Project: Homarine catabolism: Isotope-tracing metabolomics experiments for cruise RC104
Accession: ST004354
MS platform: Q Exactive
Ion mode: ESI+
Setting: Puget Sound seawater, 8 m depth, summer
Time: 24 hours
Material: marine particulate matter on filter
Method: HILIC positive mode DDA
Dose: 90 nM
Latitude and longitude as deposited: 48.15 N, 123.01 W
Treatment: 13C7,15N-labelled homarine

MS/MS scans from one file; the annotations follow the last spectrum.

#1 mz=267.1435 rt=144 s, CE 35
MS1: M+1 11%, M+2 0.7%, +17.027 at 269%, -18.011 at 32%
m/z 55.0186/5 "C3H3O+"; 73.0291/21 "C3H5O2+"; 89.0602/8 "C4H9O2+"; 99.0444/100 "C5H7O2+"; 117.0548/14 "C5H9O3+"; 133.0860/2; 161.0808/10 "C7H13O4+"; 249.1333/5 "C11H21O6+ loss of H2O".
#2 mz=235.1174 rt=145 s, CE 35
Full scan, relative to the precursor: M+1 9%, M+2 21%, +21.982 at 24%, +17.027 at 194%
m/z 55.0550/9 "C4H7+"; 83.0498/18 "C5H7O+"; 85.0653/3; 89.0603/10 "C4H9O2+"; 101.0602/41 "C5H9O2+"; 107.0706/6 "C4H11O3+"; 111.0444/56 "C6H7O2+"; 127.0754/3; 129.0548/28 "C6H9O3+"; 147.0652/13 "C6H11O4+ loss of C4H8O2"; 155.0703/49 "C8H11O3+ loss of C2H8O3"; 173.0809/100 "C8H13O4+ loss of C2H6O2"; 199.0965/6 "C10H15O4+ loss of 2 H2O"; 217.1071/70 "C10H17O5+ loss of H2O".
#3 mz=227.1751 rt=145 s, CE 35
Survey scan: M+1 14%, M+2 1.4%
m/z 55.0550/4; 83.0861/6 "C6H11+"; 96.0812/4 "C6H10N+"; 100.1125/100 "C6H14N+"; 114.0916/5 "C6H12NO+"; 209.1648/28 "C12H21N2O+ loss of H2O"; 217.2678/2; 227.1751/76 "C12H23N2O2+ (precursor)".
#4 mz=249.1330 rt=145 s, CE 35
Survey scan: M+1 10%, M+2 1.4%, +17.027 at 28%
m/z 55.0186/5 "C3H3O+"; 73.0291/16 "C3H5O2+"; 89.0603/4 "C4H9O2+"; 99.0445/100 "C5H7O2+"; 117.0549/11 "C5H9O3+"; 161.0809/7 "C7H13O4+ loss of C4H8O2"; 249.1337/3 "C11H21O6+ (precursor)".
#5 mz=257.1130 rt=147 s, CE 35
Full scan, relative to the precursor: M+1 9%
m/z 71.0611/5 "C3H7N2+"; 81.0705/2; 87.0445/3; 95.0609/9 "C5H7N2+"; 96.0687/7; 109.0763/3 "C6H9N2+"; 111.0556/12 "C5H7N2O+"; 112.0633/4; 121.0761/2; 123.0918/4 "C7H11N2+"; 133.0761/12 "C8H9N2+"; 134.0840/5; 138.0789/5; 151.0866/23 "C8H11N2O+"; 161.0708/9 "C9H9N2O+ loss of C2H8O4"; 162.0787/3; 169.0972/65 "C8H13N2O2+ loss of C3H4O3"; 171.0764/35 "C7H11N2O3+ loss of C4H6O2"; 178.0737/5; 179.0815/5 "C9H11N2O2+ loss of C2H6O3"; 186.1026/3; 190.0739/6; 195.0765/7 "C9H11N2O3+ loss of C2H6O2"; 197.0919/6 "C9H13N2O3+ loss of C2H4O2"; 207.0765/8 "C10H11N2O3+ loss of CH6O2"; 225.0869/51 "C10H13N2O4+ loss of CH4O"; 239.1028/2; 257.1130/100 "C11H17N2O5+ (precursor)".
#6 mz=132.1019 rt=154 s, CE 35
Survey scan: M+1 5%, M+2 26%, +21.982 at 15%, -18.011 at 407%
m/z 55.0550/4 "C4H7+ loss of C2H7NO2"; 60.0451/36 "C2H6NO+ loss of C4H8O"; 70.0658/9 "C4H8N+ loss of C2H6O2"; 72.0815/7 "C4H10N+ loss of C2H4O2"; 73.0655/17 "C4H9O+ loss of C2H5NO"; 86.0968/6 "C5H12N+ loss of CH2O2"; 88.0762/8 "C4H10NO+ loss of C2H4O"; 97.8677/3; 114.0552/6; 114.0916/18 "C6H12NO+ loss of H2O"; 132.1020/100 "C6H14NO2+ (precursor)".
#7 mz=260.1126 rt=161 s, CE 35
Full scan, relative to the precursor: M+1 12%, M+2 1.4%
m/z 90.0554/2 "C3H8NO2+"; 94.0656/3 "C6H8N+"; 98.0603/2 "C5H8NO+"; 100.0761/3 "C5H10NO+"; 122.0603/5 "C7H8NO+"; 124.0758/4 "C7H10NO+"; 125.0598/3 "C7H9O2+"; 130.0862/2 "C6H12NO2+"; 136.0757/5 "C8H10NO+"; 147.0763/2; 150.0550/3 "C8H8NO2+"; 152.0706/18 "C8H10NO2+"; 154.0862/10 "C8H12NO2+"; 160.0968/7 "C7H14NO3+"; 164.0705/4 "C9H10NO2+ loss of C2H8O4"; 168.0658/3 "C8H10NO3+ loss of C3H8O3"; 182.0811/11 "C9H12NO3+ loss of C2H6O3"; 183.0889/2 "C9H13NO3+•"; 184.0969/2 "C9H14NO3+ loss of C2H4O3"; 186.0762/3 "C8H12NO4+ loss of C3H6O2"; 200.0917/6 "C9H14NO4+ loss of C2H4O2"; 210.0757/3 "C10H12NO4+ loss of CH6O2"; 212.0914/3 "C10H14NO4+ loss of CH4O2"; 214.0710/2 "C9H12NO5+ loss of C2H6O"; 214.1073/19 "C10H16NO4+ loss of CH2O2"; 224.0917/9 "C11H14NO4+ loss of 2 H2O"; 242.1030/3 "C11H16NO5+ loss of H2O"; 260.1127/100 "C11H18NO6+ (precursor)".
#8 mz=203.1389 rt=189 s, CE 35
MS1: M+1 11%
m/z 54.9424/2; 54.9439/3; 75.0323/3; 85.0562/3; 86.0970/100 "C5H12N+"; 102.0918/4 "C5H12NO+"; 128.9537/15; 132.1019/32 "C6H14NO2+ loss of C3H5NO"; 144.9273/5; 157.0499/3; 157.1338/6 "C8H17N2O+ loss of CH2O2"; 161.0959/23; 175.1117/4; 185.0959/3; 203.1391/10 "C9H19N2O3+ (precursor)".
#9 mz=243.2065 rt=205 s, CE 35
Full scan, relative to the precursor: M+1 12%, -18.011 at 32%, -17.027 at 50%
m/z 59.9850/9; 69.0706/11 "C5H9+"; 81.0705/10 "C6H9+"; 81.9765/8; 83.0860/15 "C6H11+"; 95.0861/14 "C7H11+"; 112.8834/10; 114.0919/9 "C6H12NO+"; 121.1011/12 "C9H13+"; 144.9274/13; 150.1399/9; 180.1749/17 "C12H22N+ loss of CH5NO2"; 203.2201/10; 226.1801/100 "C13H24NO2+ loss of NH3"; 226.8268/12; 239.1926/10; 243.2067/22 "C13H27N2O2+ (precursor)".
#10 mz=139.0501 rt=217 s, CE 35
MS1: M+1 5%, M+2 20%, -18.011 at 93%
m/z 56.9656/4; 93.0451/3; 121.0398/100 "C6H5N2O+ loss of H2O"; 139.0501/10 "C6H7N2O2+ (precursor)".
#11 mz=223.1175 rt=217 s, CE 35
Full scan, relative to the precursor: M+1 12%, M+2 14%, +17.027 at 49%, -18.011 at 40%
m/z 55.0185/4; 57.0707/3; 73.0289/11 "C3H5O2+"; 89.0603/4; 99.0445/100 "C5H7O2+"; 117.0547/5 "C5H9O3+"; 120.0808/8; 149.0233/13; 166.0861/4; 167.1177/4; 205.1070/5 "C9H17O5+ loss of H2O".
#12 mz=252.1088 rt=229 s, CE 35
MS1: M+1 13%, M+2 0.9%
m/z 99.0445/3 "C5H7O2+"; 117.0548/7 "C5H9O3+ (*C1CC(O)C(CO)O1)"; 136.0618/100 "C5H6N5+ protonated adenine"; 252.1090/10 "C10H14N5O3+ (precursor)".
#13 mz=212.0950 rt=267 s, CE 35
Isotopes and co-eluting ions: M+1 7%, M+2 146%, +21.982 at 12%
m/z 58.0659/1 "C3H8N+"; 59.0499/1 "C3H7O+"; 72.0814/5 "C4H10N+"; 88.0762/1 "C4H10NO+"; 90.0918/9 "C4H12NO+"; 123.0112/8 "C3H7O3S+ loss of C4H11NO"; 168.0688/3 "C5H14NO3S+ loss of C2H4O"; 212.0950/100 "C7H18NO4S+ (precursor)".
#14 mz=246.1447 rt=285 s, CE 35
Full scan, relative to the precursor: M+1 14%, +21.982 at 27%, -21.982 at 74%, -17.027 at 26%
m/z 58.9180/10; 67.0662/12; 72.0816/12 "C4H10N+"; 72.8816/9; 73.0775/11; 86.0970/100 "C5H12N+"; 87.0561/12 "C3H7N2O+"; 88.0765/17 "C4H10NO+"; 96.0554/9 "C4H6N3+"; 129.1459/10; 133.0610/40 "C4H9N2O3+"; 141.1028/19 "C7H13N2O+"; 166.0867/17 "C9H12NO2+ loss of CH8N2O2"; 187.1080/12 "C8H15N2O3+ loss of C2H5NO"; 229.1180/14 "C10H17N2O4+ loss of NH3"; 246.1454/23 "C10H20N3O4+ (precursor)".
#15 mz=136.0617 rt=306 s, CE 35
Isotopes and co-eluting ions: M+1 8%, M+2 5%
m/z 94.0404/1 "C4H4N3+ loss of CH2N2"; 119.0355/2 "C5H3N4+ loss of NH3"; 136.0618/100 "C5H6N5+ (precursor)".
#16 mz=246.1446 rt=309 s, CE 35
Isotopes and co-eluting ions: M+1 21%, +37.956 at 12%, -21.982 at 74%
m/z 52.9908/9; 72.0813/20 "C4H10N+"; 86.0970/100 "C5H12N+"; 87.0558/23 "C3H7N2O+"; 103.1179/9; 124.9645/10; 130.0498/10 "C5H8NO3+"; 133.0609/44 "C4H9N2O3+"; 141.1022/16 "C7H13N2O+"; 147.0763/11 "C5H11N2O3+ loss of C5H9NO"; 166.0865/13 "C9H12NO2+ loss of CH8N2O2"; 212.0916/26; 227.1466/8; 229.1178/21; 246.1450/32 "C10H20N3O4+ (precursor)".
#17 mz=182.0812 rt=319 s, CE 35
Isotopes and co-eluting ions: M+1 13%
m/z 59.0499/13 "C3H7O+"; 96.0448/12 "C5H6NO+ loss of C4H6O2"; 124.0394/100 "C6H6NO2+ loss of C3H6O"; 182.0811/44 "C9H12NO3+ (precursor)".
#18 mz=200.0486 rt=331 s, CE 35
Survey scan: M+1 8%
m/z 127.0326/100 "C5H7N2S+ loss of C2H3NO2"; 200.0489/26 "C7H10N3O2S+ (precursor)".
#19 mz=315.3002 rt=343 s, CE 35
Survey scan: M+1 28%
m/z 67.0551/10 "C5H7+"; 97.1016/11 "C7H13+"; 154.1232/10 "C9H16NO+"; 187.0990/9; 204.1696/9; 225.7741/10; 237.0054/10; 280.2632/33 "C18H34NO+ loss of H2O + NH3"; 297.2908/54 "C18H37N2O+ loss of H2O"; 315.3005/100 "C18H39N2O2+ (precursor)".
#20 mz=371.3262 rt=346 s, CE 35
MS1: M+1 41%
m/z 57.0706/5 "C4H9+"; 65.9217/3; 69.0706/5 "C5H9+"; 72.8792/3; 75.9950/4; 95.0859/6 "C7H11+"; 108.0561/3; 144.9929/4; 191.0199/3; 268.2632/100 "C17H34NO+"; 269.7203/4; 324.0902/4; 336.3260/6; 353.3535/6.

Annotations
1 (267.1435): The ion is C11H23O7+.
2 (235.1174): The ion is C10H19O6+. Class: Hydroxy acids and derivatives.
3 (227.1751): The ion is C12H23N2O2+.
4 (249.1330): The ion is C11H21O6+.
5 (257.1130): The ion is C11H17N2O5+.
6 (132.1019): Ion C6H14NO2+, likely [M+H]+ of C6H13NO2; structure open.
7 (260.1126): Ion C11H18NO6+, likely [M+H]+ of C11H17NO6; structure open. Class: Carboxylic acids and derivatives.
8 (203.1389): Ion C9H19N2O3+, likely [M+H]+ of C9H18N2O3; structure open. Class: Carboxylic acids and derivatives.
Possible structures for C9H18N2O3 [M+H]+ (probability): Ala-Ile, CCC(C)C(NC(=O)C(C)N)C(=O)O, p=0.11 | Ala-Leu, CC(C)CC(NC(=O)C(C)N)C(=O)O, p=0.06 | other, p=0.83
9 (243.2065): The ion is C13H27N2O2+.
10 (139.0501): Ion C6H7N2O2+, likely [M+H]+ of C6H6N2O2; structure open.
Possible structures for C6H6N2O2 [M+H]+ (probability): Urocanic acid, O=C(O)C=Cc1cnc[nH]1, p=0.49 | 2-aminonicotinic acid, Nc1ncccc1C(=O)O, p=0.08 | other, p=0.43
11 (223.1175): Ion C9H19O6+, likely [M+H]+ of C9H18O6; structure open.
Possible structures for C9H18O6 [M+H]+ (probability): 2-[2-(2-hydroxyethoxy)ethoxy]ethyl 2-hydroxypropanoate, CC(O)C(=O)OCCOCCOCCO, p=0.20 | O=C(CCO)OCCOCCOCCO (in silico), p=0.08 | O=C(CCOCCOCCO)OCCO (in silico), p=0.04 | other, p=0.68
12 (252.1088): [M+H]+ of Deoxyadenosine (C10H13N5O3); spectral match. Nc1ncnc2c1ncn2C1CC(O)C(CO)O1. Compound class: Nucleosides, nucleotides, and analogues / Purine nucleosides.
13 (212.0950): The ion is C7H18NO4S+. Class: Organic sulfonic acids and derivatives.
14 (246.1447): Ion C10H20N3O4+, likely [M+H]+ of C10H19N3O4; structure open. Class: Carboxylic acids and derivatives.
15 (136.0617): The ion is C5H6N5+.
16 (246.1446): Ion C10H20N3O4+, likely [M+H]+ of C10H19N3O4; structure open. Class: Carboxylic acids and derivatives.
17 (182.0812): Ion C9H12NO3+, likely [M+H]+ of C9H11NO3; structure open. Class: Pyridines and derivatives.
Possible structures for C9H11NO3 [M+H]+ (probability): 2-methoxyethyl pyridine-2-carboxylate, COCCOC(=O)c1ccccn1, p=0.19 | 3-hydroxypropyl pyridine-2-carboxylate, O=C(OCCCO)c1ccccn1, p=0.06 | other, p=0.75
18 (200.0486): Ion C7H10N3O2S+, likely [M+H]+ of C7H9N3O2S; structure open.
Possible structures for C7H9N3O2S [M+H]+ (probability): Nc1nc2c(s1)CNC(C(=O)O)C2, p=0.30 | other, p=0.70
19 (315.3002): The ion is C18H39N2O2+.
Possible structures (probability): 2-aminooctadec-9-enoic acid, CCCCCCCCC=CCCCCCCC(N)C(=O)O as [M+NH4]+, p=0.12 | 2,18-diaminooctadecanoic acid, NCCCCCCCCCCCCCCCCC(N)C(=O)O as [M+H]+, p=0.03 | other, p=0.85
20 (371.3262): The ion is C21H43N2O3+.
